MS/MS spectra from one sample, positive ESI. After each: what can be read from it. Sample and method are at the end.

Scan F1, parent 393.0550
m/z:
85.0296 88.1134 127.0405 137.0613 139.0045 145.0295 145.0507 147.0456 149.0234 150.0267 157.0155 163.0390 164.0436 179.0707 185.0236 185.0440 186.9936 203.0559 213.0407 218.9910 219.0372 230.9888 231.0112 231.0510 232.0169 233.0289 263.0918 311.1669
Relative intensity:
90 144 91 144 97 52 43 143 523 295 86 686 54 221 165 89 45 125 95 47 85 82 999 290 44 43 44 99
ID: Unknown. tR 35 s.

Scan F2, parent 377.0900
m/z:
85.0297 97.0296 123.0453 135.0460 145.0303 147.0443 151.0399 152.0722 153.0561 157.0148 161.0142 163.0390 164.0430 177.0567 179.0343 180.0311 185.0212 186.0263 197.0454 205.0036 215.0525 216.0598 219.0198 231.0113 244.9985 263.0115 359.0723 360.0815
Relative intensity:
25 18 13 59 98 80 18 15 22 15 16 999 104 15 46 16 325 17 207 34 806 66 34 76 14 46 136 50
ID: Not annotated. tR 41 s.

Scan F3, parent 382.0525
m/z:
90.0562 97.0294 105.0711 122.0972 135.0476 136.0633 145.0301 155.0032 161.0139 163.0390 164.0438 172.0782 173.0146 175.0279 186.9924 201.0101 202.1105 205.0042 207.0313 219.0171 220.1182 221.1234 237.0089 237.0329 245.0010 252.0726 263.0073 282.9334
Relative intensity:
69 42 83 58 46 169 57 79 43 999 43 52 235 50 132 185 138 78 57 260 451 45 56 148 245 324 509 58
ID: Not annotated. tR 44 s.

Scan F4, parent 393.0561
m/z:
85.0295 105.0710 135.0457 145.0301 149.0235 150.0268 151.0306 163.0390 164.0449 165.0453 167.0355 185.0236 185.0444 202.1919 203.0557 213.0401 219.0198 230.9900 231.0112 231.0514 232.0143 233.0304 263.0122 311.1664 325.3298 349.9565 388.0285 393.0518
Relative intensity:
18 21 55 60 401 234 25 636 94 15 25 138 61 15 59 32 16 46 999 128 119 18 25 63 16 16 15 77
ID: No annotation. tR 47 s.

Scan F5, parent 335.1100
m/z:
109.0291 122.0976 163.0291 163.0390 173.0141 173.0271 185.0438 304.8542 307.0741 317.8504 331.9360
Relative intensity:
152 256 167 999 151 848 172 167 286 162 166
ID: No confident match or formula. tR 50 s.

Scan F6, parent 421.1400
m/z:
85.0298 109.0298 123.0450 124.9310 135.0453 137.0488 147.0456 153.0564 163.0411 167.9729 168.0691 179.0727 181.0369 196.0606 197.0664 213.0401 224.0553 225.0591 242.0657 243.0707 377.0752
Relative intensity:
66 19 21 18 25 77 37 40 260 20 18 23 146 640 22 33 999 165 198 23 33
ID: No annotation. tR 54 s.

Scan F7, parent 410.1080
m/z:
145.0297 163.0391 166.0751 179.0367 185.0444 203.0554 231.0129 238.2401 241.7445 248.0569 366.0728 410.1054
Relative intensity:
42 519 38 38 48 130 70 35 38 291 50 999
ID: Not annotated. tR 55 s.

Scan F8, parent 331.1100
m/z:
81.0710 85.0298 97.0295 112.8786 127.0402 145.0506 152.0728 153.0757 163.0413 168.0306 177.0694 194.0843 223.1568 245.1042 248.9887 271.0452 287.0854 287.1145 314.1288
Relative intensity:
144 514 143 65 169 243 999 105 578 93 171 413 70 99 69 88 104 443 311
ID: Unassigned. tR 61 s.

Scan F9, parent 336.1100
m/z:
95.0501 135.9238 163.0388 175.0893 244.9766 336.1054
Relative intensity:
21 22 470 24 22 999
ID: Unknown. tR 62 s.

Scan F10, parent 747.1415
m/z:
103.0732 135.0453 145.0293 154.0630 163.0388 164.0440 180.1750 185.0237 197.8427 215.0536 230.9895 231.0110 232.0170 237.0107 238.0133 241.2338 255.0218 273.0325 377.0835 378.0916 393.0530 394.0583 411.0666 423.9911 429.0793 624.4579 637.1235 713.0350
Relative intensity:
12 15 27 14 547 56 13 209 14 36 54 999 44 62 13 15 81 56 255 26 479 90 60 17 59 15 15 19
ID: No annotation. tR 66 s.

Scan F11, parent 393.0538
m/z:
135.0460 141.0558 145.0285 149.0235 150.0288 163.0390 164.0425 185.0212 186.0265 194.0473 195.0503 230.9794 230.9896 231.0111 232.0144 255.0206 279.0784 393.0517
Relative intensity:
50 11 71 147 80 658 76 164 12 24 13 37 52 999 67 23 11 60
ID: Unassigned. tR 71 s.

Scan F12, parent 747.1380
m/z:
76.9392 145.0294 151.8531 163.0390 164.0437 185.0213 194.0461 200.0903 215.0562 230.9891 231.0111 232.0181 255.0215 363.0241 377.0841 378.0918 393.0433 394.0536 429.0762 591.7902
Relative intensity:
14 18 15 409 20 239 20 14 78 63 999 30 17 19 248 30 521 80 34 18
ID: No confident match or formula. tR 72 s.

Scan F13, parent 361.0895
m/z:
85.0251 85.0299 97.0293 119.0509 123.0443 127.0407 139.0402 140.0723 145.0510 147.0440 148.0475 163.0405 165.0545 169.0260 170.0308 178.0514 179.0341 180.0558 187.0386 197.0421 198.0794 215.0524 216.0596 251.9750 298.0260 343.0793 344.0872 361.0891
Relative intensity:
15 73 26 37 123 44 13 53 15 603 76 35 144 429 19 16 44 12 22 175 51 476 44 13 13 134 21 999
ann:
- - [C5H5O2+] - [C7H7O2+] - - - - [C9H7O2+] - - [C9H9O3+] [C9H6NaO2+] - - [C9H7O4+] - - [C7H10NaO5+] - [C7H12NaO6+] - - - [C16H16NaO7+] - [precursor]
ID: Ion formula C16H18NaO8+; adduct and structure open. Class: Organooxygen compounds. (p = 1.00). tR 95 s.

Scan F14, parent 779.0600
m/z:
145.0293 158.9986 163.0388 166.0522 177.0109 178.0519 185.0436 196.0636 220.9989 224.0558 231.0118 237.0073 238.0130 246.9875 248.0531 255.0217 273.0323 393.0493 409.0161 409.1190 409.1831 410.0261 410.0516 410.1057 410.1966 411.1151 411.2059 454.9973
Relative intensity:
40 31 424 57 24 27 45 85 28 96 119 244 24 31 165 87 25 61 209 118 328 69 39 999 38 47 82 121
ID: No annotation. tR 102 s.

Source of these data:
Organism or sample type: Zea mays
Acquired on: Q-Exactive
Health: infected
Method: Q-Exactive LC-MS/MS
Project: 3D-Maize I
Tags: Maize, Metabolomics, LC-MS/MS
Accession: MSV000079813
